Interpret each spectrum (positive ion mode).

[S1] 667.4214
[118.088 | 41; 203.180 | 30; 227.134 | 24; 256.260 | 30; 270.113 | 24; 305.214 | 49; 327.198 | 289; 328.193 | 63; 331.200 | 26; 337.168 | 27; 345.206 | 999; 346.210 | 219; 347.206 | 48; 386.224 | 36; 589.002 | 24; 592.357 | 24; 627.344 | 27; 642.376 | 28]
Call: Ion formula C32H68NaO8S2+; adduct and structure open. Another ion of the same compound would help confirm this. Confidence 0.93. Eluted at 5.4 min.
Peak assignments: 305.214 = C16H33O3S+

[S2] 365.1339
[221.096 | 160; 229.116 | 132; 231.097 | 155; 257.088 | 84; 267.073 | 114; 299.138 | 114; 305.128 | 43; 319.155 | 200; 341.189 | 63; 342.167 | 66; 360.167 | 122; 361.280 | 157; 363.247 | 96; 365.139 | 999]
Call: Not annotated. Eluted at 1.5 min.

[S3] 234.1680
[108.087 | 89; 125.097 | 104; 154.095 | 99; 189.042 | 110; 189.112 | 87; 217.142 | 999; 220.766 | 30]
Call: Ion C11H24NO4+, likely [M+NH4]+ of C11H20O4; structure open. Confidence 0.93. Eluted at 4.3 min.
Possible structures for C11H20O4 [M+NH4]+ (probability): azelaic acid monoethyl ester, CCOC(=O)CCCCCCCC(=O)O 46%; Undecanedioic acid, O=C(O)CCCCCCCCCC(=O)O 3%; not listed 51%
Peak assignments: 125.097 = C8H13O+ (C3H11NO3 lost); 189.112 = C9H17O4+ (C2H7N lost); 217.142 = C11H21O4+ (NH3 lost)

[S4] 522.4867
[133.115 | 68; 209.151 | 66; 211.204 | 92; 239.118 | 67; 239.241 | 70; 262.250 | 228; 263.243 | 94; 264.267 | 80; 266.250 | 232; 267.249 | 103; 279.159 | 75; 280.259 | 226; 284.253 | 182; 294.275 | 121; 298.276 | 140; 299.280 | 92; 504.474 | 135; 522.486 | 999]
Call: ceramide; Cer 33:2;O2; C33H63NO3; [M+H]+. Eluted at 8.7 min.
Peak assignments: 209.151 = C13H21O2+; 211.204 = C14H27O+; 262.250 = C18H32N+; 264.267 = C18H34N+; 504.474 = C33H62NO2+ (H2O lost); 522.486 = C33H64NO3+ (precursor)

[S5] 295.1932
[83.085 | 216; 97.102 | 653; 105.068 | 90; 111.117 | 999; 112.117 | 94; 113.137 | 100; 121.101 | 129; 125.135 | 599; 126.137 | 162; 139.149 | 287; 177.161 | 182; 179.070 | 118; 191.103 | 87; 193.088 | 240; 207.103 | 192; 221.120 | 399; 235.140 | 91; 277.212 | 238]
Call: Ion formula C14H31O4S+; adduct and structure open. Confidence 0.90. Eluted at 4.7 min.
Possible structures for C14H30O4S [M+H]+ (probability): sodium-tetradecyl-sulfate, CCCCC(CC)CCC(CC(C)C)OS(=O)(=O)O 24%; 7-hydroxytetradecane-5-sulfonic acid, CCCCCCCC(O)CC(CCCC)S(=O)(=O)O 7%; 5-hydroxytetradecane-7-sulfonic acid, CCCCCCCC(CC(O)CCCC)S(=O)(=O)O 7%; 7-hydroxytetradecane-4-sulfonic acid, CCCCCCCC(O)CCC(CCC)S(=O)(=O)O 6%; 10-hydroxytetradecane-7-sulfonic acid, CCCCCCC(CCC(O)CCCC)S(=O)(=O)O 4%; not listed 52%
Peak assignments: 83.085 = C6H11+; 97.102 = C7H13+ (C7H18O4S lost); 111.117 = C8H15+ (C6H16O4S lost); 121.101 = C9H13+ (C5H18O4S lost); 139.149 = C10H19+ (C4H12O4S lost); 193.088 = C8H17O3S+ (C6H14O lost); 207.103 = C9H19O3S+ (C5H12O lost); 221.120 = C10H21O3S+ (C4H10O lost)

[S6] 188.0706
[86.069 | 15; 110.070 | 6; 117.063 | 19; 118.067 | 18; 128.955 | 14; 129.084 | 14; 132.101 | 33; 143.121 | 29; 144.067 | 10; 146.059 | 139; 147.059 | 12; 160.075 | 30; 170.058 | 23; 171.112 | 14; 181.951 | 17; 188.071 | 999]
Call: Ion formula C11H10NO2+; adduct and structure open. Confidence 1.00. Eluted at 0.9 min.
Peak assignments: 146.059 = C9H8NO+ (C2H2O lost); 160.075 = C10H10NO+ (CO lost); 170.058 = C11H8NO+ (H2O lost); 188.071 = C11H10NO2+ (precursor)

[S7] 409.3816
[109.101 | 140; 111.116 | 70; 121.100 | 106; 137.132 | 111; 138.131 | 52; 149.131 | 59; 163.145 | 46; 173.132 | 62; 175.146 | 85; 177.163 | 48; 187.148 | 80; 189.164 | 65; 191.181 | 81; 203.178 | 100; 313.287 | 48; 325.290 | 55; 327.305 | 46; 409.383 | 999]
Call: Ion formula C30H49+; adduct and structure open. Confidence 0.96. Eluted at 9.3 min.
Peak assignments: 109.101 = C8H13+; 111.116 = C8H15+; 121.100 = C9H13+; 137.132 = C10H17+; 149.131 = C11H17+; 173.132 = C13H17+; 175.146 = C13H19+; 177.163 = C13H21+; 187.148 = C14H19+; 189.164 = C14H21+; 203.178 = C15H23+; 313.287 = C23H37+ (C7H12 lost); 325.290 = C24H37+ (C6H12 lost); 327.305 = C24H39+ (C6H10 lost); 409.383 = C30H49+ (precursor)

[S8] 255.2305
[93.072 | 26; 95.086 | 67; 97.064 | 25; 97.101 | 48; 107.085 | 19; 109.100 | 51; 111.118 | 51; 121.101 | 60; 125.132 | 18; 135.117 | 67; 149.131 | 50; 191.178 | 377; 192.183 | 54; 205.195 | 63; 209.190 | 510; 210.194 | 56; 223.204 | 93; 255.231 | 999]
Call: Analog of FA 14:1 methyl ester; mass difference +14.0157, +CH2. Formula C16H30O2, [M+H]+. Most simply one more CH2 (methylated form or homolog), position undetermined. The formula is firmer than the structure. Eluted at 7.9 min.
Peak assignments: 95.086 = C7H11+ (C9H20O2 lost); 97.064 = C6H9O+ (C10H22O lost); 97.101 = C7H13+ (C9H18O2 lost); 107.085 = C8H11+ (C8H20O2 lost); 109.100 = C8H13+ (C8H18O2 lost); 111.118 = C8H15+ (C8H16O2 lost); 121.101 = C9H13+ (C7H18O2 lost); 125.132 = C9H17+ (C7H14O2 lost); 135.117 = C10H15+ (C6H16O2 lost); 191.178 = C14H23+ (C2H8O2 lost); 205.195 = C15H25+ (CH6O2 lost); 209.190 = C14H25O+ (C2H6O lost); 223.204 = C15H27O+ (CH4O lost); 255.231 = C16H31O2+ (precursor)

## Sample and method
Organism: Homo sapiens
Mass spectrometer: maXis
Study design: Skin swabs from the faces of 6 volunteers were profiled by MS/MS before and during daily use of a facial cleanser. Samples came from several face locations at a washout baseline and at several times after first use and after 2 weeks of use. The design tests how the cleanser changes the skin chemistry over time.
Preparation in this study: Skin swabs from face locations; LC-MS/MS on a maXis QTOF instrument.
Sample: treatment: Colgate facial cleanser; material: facial skin swab; time: day 14, 88 hours after use
Dataset: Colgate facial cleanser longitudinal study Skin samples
Keywords: Facial cleanser, skin, temporal
Repository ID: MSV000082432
